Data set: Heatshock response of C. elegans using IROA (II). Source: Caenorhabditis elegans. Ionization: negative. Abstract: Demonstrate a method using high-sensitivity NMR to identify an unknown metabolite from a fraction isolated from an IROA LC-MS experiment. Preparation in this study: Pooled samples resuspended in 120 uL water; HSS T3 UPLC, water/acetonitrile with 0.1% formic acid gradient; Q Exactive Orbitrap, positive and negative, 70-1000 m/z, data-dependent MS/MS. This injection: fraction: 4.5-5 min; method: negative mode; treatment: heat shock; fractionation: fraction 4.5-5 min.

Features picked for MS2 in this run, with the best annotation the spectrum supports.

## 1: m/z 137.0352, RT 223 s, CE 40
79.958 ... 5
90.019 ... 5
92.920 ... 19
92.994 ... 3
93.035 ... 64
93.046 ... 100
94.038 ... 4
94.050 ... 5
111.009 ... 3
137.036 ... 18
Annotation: Likely formula C6H6N2O2 ([M-H]-, ion C6H5N2O2-). Estimated probability 0.95.
Peaks:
93.046 C5H5N2- (loss of CO2)
137.036 precursor
Possible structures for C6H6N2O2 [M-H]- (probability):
17% Urocanic acid, O=C(O)C=Cc1cnc[nH]1
4% 1H-1,3-diazepine-7-carboxylic acid, O=C(O)C1=CC=CN=CN1
3% 2-aminonicotinic acid, Nc1ncccc1C(=O)O
76% something else

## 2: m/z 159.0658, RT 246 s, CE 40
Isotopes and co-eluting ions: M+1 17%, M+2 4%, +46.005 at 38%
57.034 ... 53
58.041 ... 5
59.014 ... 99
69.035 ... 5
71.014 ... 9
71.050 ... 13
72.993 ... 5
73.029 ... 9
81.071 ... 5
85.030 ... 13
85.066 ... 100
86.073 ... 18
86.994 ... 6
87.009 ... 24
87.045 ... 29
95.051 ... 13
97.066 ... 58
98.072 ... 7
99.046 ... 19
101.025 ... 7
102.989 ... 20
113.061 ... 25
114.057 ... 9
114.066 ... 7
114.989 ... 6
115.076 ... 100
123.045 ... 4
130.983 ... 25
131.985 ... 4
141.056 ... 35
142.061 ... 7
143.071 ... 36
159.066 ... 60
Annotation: Composition C7H11O4-; not identified further. Estimated probability 1.00.
Peaks:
57.034 C3H5O-
59.014 C2H3O2-
69.035 C4H5O- (loss of C3H6O3)
71.014 C3H3O2- (loss of C4H8O2)
71.050 C4H7O- (loss of C3H4O3)
72.993 C2HO3- (loss of C5H10O)
73.029 C3H5O2- (loss of C4H6O2)
81.071 C6H9- (loss of CH2O4)
85.030 C4H5O2- (loss of C3H6O2)
85.066 C5H9O- (loss of C2H2O3)
87.009 C3H3O3- (loss of C4H8O)
87.045 C4H7O2- (loss of C3H4O2)
95.051 C6H7O- (loss of CH2O2 + H2O)
97.066 C6H9O- (loss of CH2O3)
99.046 C5H7O2- (loss of C2H4O2)
101.025 C4H5O3- (loss of C3H6O)
113.061 C6H9O2- (loss of CH2O2)
115.076 C6H11O2- (loss of CO2)
123.045 C7H7O2- (loss of 2 H2O)
141.056 C7H9O3- (loss of H2O)
159.066 precursor

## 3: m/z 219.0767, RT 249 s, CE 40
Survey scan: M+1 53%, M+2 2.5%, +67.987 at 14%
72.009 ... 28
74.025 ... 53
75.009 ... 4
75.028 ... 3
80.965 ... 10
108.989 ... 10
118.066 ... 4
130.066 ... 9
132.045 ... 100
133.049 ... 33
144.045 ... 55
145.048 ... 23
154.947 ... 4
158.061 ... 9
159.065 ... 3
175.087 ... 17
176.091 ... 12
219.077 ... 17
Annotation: [M-H]- of C11H12N2O3. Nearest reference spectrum 5-hydroxy-l-tryptophan, c12cc(O)ccc1[nH]cc2CC(N)C(=O)O; the fit is partial, so an isomer is as likely.
Peaks:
72.009 C2H2NO2-
74.025 C2H4NO2-
132.045 C8H6NO- (loss of C3H5NO2)
144.045 C9H6NO- (loss of C2H5NO2)
158.061 C10H8NO- (loss of CH3NO2)
175.087 C10H11N2O- (loss of CO2)
219.077 precursor

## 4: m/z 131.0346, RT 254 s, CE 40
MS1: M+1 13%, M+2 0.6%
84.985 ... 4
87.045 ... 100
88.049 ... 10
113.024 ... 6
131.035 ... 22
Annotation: Likely formula C5H8O4 ([M-H]-, ion C5H7O4-). Class: Fatty Acyls. Estimated probability 1.00.
Peaks:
87.045 C4H7O2- (loss of CO2)
113.024 C5H5O3- (loss of H2O)
131.035 precursor
Possible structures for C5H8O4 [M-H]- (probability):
33% Methylsuccinic acid, CC(CC(=O)O)C(=O)O
16% Glutaric acid, O=C(O)CCCC(=O)O
51% something else

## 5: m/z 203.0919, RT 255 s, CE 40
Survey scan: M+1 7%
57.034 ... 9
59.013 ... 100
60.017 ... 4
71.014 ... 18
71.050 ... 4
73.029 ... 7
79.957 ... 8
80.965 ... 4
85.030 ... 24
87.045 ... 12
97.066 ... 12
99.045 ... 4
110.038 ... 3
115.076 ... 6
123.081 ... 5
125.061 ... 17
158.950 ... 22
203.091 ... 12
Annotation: Composition C9H15O5-; not identified further. Estimated probability 1.00.
Peaks:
57.034 C3H5O-
59.013 C2H3O2-
71.014 C3H3O2-
71.050 C4H7O-
73.029 C3H5O2-
85.030 C4H5O2-
87.045 C4H7O2-
97.066 C6H9O-
99.045 C5H7O2-
115.076 C6H11O2- (loss of C3H4O3)
123.081 C8H11O- (loss of CH4O4)
125.061 C7H9O2- (loss of C2H6O3)
203.091 precursor

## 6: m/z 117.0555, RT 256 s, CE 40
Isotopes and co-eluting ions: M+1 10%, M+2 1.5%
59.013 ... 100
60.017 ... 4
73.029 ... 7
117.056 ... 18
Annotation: Composition C5H9O3-; not identified further. Estimated probability 1.00.
Peaks:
59.013 C2H3O2- (loss of C3H6O)
73.029 C3H5O2- (loss of C2H4O)
117.056 precursor

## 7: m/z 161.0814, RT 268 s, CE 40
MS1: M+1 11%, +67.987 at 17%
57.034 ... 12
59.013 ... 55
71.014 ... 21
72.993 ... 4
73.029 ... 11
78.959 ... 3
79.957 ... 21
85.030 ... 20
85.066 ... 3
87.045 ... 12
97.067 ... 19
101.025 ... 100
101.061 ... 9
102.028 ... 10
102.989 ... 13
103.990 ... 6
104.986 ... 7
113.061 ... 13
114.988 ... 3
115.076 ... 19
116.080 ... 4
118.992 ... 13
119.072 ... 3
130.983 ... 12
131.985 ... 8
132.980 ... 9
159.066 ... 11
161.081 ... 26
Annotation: Composition C7H13O4-; not identified further. Estimated probability 0.97.
Peaks:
57.034 C3H5O-
59.013 C2H3O2-
71.014 C3H3O2- (loss of C4H10O2)
73.029 C3H5O2- (loss of C4H8O2)
85.030 C4H5O2- (loss of C3H8O2)
87.045 C4H7O2- (loss of C3H6O2)
97.067 C6H9O- (loss of CH2O2 + H2O)
101.025 C4H5O3- (loss of C3H8O)
101.061 C5H9O2- (loss of C2H4O2)
113.061 C6H9O2- (loss of CH4O2)
115.076 C6H11O2- (loss of CH2O2)
161.081 precursor

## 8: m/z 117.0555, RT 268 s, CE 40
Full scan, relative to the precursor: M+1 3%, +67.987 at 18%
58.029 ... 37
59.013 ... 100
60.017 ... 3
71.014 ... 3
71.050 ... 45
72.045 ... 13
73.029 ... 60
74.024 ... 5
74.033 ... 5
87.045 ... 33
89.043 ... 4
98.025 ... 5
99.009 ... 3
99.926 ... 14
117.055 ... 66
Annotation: Composition C5H9O3-; not identified further. Class: Fatty Acyls. Estimated probability 1.00.
Peaks:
59.013 C2H3O2- (loss of C3H6O)
71.050 C4H7O- (loss of CH2O2)
73.029 C3H5O2- (loss of C2H4O)
87.045 C4H7O2- (loss of CH2O)
117.055 precursor

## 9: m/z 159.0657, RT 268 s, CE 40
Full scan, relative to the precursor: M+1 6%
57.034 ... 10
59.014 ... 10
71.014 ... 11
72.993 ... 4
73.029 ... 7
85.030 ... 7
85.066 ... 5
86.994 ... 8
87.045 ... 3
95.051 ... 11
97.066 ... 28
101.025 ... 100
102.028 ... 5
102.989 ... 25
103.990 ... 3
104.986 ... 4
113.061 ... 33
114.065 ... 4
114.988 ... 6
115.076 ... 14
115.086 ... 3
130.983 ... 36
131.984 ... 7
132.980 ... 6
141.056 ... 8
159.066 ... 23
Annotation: Composition C7H11O4-; not identified further. Estimated probability 0.97.
Peaks:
57.034 C3H5O-
59.014 C2H3O2-
71.014 C3H3O2- (loss of C4H8O2)
73.029 C3H5O2- (loss of C4H6O2)
85.030 C4H5O2- (loss of C3H6O2)
85.066 C5H9O- (loss of C2H2O3)
95.051 C6H7O- (loss of CH2O2 + H2O)
97.066 C6H9O- (loss of CH2O3)
101.025 C4H5O3- (loss of C3H6O)
113.061 C6H9O2- (loss of CH2O2)
115.076 C6H11O2- (loss of CO2)
141.056 C7H9O3- (loss of H2O)
159.066 precursor

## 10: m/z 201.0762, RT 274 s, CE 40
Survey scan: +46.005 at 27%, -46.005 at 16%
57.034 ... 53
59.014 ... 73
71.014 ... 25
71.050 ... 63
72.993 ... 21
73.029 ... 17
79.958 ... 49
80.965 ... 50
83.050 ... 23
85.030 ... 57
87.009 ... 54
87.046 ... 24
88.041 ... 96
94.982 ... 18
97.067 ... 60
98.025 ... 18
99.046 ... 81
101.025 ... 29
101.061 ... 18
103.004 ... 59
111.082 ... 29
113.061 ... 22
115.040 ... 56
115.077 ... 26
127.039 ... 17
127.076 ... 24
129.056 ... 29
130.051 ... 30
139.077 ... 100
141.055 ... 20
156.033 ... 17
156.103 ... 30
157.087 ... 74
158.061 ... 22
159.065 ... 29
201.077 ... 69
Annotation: Composition C9H13O5-; not identified further. Estimated probability 0.97.
Peaks:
57.034 C3H5O-
59.014 C2H3O2-
71.014 C3H3O2-
71.050 C4H7O-
72.993 C2HO3-
73.029 C3H5O2-
83.050 C5H7O-
85.030 C4H5O2-
87.009 C3H3O3-
87.046 C4H7O2-
97.067 C6H9O-
99.046 C5H7O2-
101.025 C4H5O3-
101.061 C5H9O2-
103.004 C3H3O4- (loss of C6H10O)
111.082 C7H11O- (loss of C2H2O4)
113.061 C6H9O2- (loss of C3H4O3)
115.040 C5H7O3- (loss of C4H6O2)
115.077 C6H11O2- (loss of C3H2O3)
127.039 C6H7O3- (loss of C3H6O2)
127.076 C7H11O2- (loss of C2H2O3)
129.056 C6H9O3- (loss of C3H4O2)
139.077 C8H11O2- (loss of CH2O3)
141.055 C7H9O3- (loss of C2H4O2)
157.087 C8H13O3- (loss of CO2)
159.065 C7H11O4- (loss of C2H2O)
201.077 precursor

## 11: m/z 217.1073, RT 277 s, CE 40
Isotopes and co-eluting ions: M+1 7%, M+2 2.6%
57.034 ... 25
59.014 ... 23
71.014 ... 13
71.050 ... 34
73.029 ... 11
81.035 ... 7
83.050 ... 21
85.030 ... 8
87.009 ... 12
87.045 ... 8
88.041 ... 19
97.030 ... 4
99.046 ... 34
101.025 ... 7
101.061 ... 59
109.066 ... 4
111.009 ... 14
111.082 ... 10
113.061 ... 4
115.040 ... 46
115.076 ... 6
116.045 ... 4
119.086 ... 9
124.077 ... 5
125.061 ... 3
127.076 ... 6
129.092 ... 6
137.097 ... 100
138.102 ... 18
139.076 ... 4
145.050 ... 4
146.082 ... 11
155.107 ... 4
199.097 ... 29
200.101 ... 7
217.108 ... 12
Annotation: Composition C10H17O5-; not identified further. Estimated probability 1.00.
Peaks:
57.034 C3H5O-
59.014 C2H3O2-
71.014 C3H3O2-
71.050 C4H7O-
73.029 C3H5O2-
81.035 C5H5O-
83.050 C5H7O-
85.030 C4H5O2-
87.009 C3H3O3-
87.045 C4H7O2-
99.046 C5H7O2-
101.025 C4H5O3-
101.061 C5H9O2-
109.066 C7H9O-
111.009 C5H3O3-
111.082 C7H11O-
115.040 C5H7O3-
115.076 C6H11O2-
119.086 C9H11- (loss of CH6O5)
127.076 C7H11O2- (loss of C3H6O3)
129.092 C7H13O2- (loss of C3H4O3)
137.097 C9H13O- (loss of CH4O4)
145.050 C6H9O4- (loss of C4H8O)
199.097 C10H15O4- (loss of H2O)
217.108 precursor

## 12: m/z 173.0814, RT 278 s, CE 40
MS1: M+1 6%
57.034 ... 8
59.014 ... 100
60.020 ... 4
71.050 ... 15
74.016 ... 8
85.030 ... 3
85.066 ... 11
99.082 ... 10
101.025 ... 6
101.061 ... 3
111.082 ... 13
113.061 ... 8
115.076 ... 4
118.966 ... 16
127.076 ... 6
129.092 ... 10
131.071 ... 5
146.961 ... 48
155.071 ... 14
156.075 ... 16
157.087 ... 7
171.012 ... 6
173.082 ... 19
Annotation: Composition C8H13O4-; not identified further. Estimated probability 0.99.
Peaks:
57.034 C3H5O-
59.014 C2H3O2-
71.050 C4H7O-
85.066 C5H9O- (loss of C3H4O3)
99.082 C6H11O- (loss of C2H2O3)
101.025 C4H5O3- (loss of C4H8O)
111.082 C7H11O- (loss of CH2O3)
113.061 C6H9O2- (loss of C2H4O2)
115.076 C6H11O2- (loss of C2H2O2)
127.076 C7H11O2- (loss of CH2O2)
129.092 C7H13O2- (loss of CO2)
131.071 C6H11O3- (loss of C2H2O)
155.071 C8H11O3- (loss of H2O)
173.082 precursor

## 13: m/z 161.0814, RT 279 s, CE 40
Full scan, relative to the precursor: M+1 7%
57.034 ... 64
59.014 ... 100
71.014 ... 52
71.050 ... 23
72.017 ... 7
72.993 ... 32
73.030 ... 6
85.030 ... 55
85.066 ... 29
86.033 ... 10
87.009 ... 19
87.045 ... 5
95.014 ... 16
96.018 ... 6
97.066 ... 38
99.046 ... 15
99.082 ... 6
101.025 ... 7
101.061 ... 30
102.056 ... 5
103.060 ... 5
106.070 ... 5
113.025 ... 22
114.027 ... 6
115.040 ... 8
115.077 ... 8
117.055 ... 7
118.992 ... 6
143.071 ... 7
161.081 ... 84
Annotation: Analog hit: Mevalonate | CC(O)(CCO)CC(=O)O | [M-H]- | delta +14.0157 | +CH2. Ion C7H13O4-, neutral C7H14O4. The scaffold is a hypothesis.
Peaks:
57.034 C3H5O-
59.014 C2H3O2-
71.014 C3H3O2- (loss of C4H10O2)
71.050 C4H7O- (loss of C3H6O3)
72.993 C2HO3- (loss of C5H12O)
73.030 C3H5O2- (loss of C4H8O2)
85.030 C4H5O2- (loss of C3H8O2)
85.066 C5H9O- (loss of C2H4O3)
87.009 C3H3O3- (loss of C4H10O)
87.045 C4H7O2- (loss of C3H6O2)
97.066 C6H9O- (loss of CH2O2 + H2O)
99.046 C5H7O2- (loss of C2H6O2)
99.082 C6H11O- (loss of CH2O3)
101.025 C4H5O3- (loss of C3H8O)
101.061 C5H9O2- (loss of C2H4O2)
115.077 C6H11O2- (loss of CH2O2)
143.071 C7H11O3- (loss of H2O)
161.081 precursor

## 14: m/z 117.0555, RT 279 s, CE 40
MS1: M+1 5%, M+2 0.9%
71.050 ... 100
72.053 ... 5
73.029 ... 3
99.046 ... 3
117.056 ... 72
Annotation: Composition C5H9O3-; not identified further. Estimated probability 1.00.
Peaks:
71.050 C4H7O- (loss of CH2O2)
117.056 precursor

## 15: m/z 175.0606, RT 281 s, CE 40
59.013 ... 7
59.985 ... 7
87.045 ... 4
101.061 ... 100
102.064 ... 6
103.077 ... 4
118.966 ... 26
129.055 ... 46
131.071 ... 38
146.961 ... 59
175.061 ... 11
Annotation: Composition C7H11O5-; not identified further. Estimated probability 0.96.
Peaks:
59.013 C2H3O2-
101.061 C5H9O2- (loss of C2H2O3)
129.055 C6H9O3- (loss of CH2O2)
131.071 C6H11O3- (loss of CO2)
175.061 precursor

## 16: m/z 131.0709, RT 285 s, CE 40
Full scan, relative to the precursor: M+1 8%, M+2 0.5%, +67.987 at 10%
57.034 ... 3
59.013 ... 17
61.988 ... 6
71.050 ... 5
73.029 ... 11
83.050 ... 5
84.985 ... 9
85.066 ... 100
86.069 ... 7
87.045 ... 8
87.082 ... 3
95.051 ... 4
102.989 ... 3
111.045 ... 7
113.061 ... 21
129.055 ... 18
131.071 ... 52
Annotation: Composition C6H11O3-; not identified further. Estimated probability 1.00.
Peaks:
59.013 C2H3O2- (loss of C4H8O)
71.050 C4H7O- (loss of C2H4O2)
73.029 C3H5O2- (loss of C3H6O)
83.050 C5H7O- (loss of CH4O2)
85.066 C5H9O- (loss of CH2O2)
87.045 C4H7O2- (loss of C2H4O)
95.051 C6H7O- (loss of 2 H2O)
113.061 C6H9O2- (loss of H2O)
131.071 precursor

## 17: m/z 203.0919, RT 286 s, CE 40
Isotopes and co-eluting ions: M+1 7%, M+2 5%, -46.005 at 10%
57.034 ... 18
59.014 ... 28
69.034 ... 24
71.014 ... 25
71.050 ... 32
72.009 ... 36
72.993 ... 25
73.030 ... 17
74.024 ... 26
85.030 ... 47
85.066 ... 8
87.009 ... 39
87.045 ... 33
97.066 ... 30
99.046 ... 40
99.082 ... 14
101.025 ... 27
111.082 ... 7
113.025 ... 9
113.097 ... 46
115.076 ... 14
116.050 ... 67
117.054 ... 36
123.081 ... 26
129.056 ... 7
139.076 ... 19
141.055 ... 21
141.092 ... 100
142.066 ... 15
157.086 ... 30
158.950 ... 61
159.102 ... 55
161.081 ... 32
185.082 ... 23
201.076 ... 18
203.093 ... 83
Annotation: Composition C9H15O5-; not identified further. Estimated probability 0.99.
Peaks:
57.034 C3H5O-
59.014 C2H3O2-
69.034 C4H5O-
71.014 C3H3O2-
71.050 C4H7O-
72.993 C2HO3-
73.030 C3H5O2-
85.030 C4H5O2-
85.066 C5H9O-
87.009 C3H3O3-
87.045 C4H7O2-
97.066 C6H9O-
99.046 C5H7O2-
99.082 C6H11O-
101.025 C4H5O3-
111.082 C7H11O- (loss of C2H4O4)
113.025 C5H5O3- (loss of C4H10O2)
113.097 C7H13O- (loss of C2H2O4)
115.076 C6H11O2- (loss of C3H4O3)
123.081 C8H11O- (loss of CH4O4)
129.056 C6H9O3- (loss of C3H6O2)
139.076 C8H11O2- (loss of CH2O2 + H2O)
141.055 C7H9O3- (loss of C2H6O2)
141.092 C8H13O2- (loss of CH2O3)
157.086 C8H13O3- (loss of CH2O2)
159.102 C8H15O3- (loss of CO2)
161.081 C7H13O4- (loss of C2H2O)
185.082 C9H13O4- (loss of H2O)
203.093 precursor

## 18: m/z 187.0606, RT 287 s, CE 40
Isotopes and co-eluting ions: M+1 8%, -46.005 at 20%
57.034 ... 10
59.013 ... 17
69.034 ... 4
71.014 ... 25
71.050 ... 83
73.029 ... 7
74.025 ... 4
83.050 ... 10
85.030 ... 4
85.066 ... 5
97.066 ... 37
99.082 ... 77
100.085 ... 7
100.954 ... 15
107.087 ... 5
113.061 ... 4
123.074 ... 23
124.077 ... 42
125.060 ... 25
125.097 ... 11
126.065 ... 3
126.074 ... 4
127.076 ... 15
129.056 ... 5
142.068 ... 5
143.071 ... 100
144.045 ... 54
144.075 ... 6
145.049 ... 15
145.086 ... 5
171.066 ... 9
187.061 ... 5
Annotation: Composition C8H11O5-; not identified further. Estimated probability 0.98.
Peaks:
57.034 C3H5O-
59.013 C2H3O2-
71.014 C3H3O2-
71.050 C4H7O-
73.029 C3H5O2-
83.050 C5H7O-
85.066 C5H9O-
97.066 C6H9O- (loss of C2H2O4)
99.082 C6H11O- (loss of C2O4)
113.061 C6H9O2- (loss of C2H2O3)
125.060 C7H9O2- (loss of CH2O3)
129.056 C6H9O3- (loss of C2H2O2)
143.071 C7H11O3- (loss of CO2)
187.061 precursor
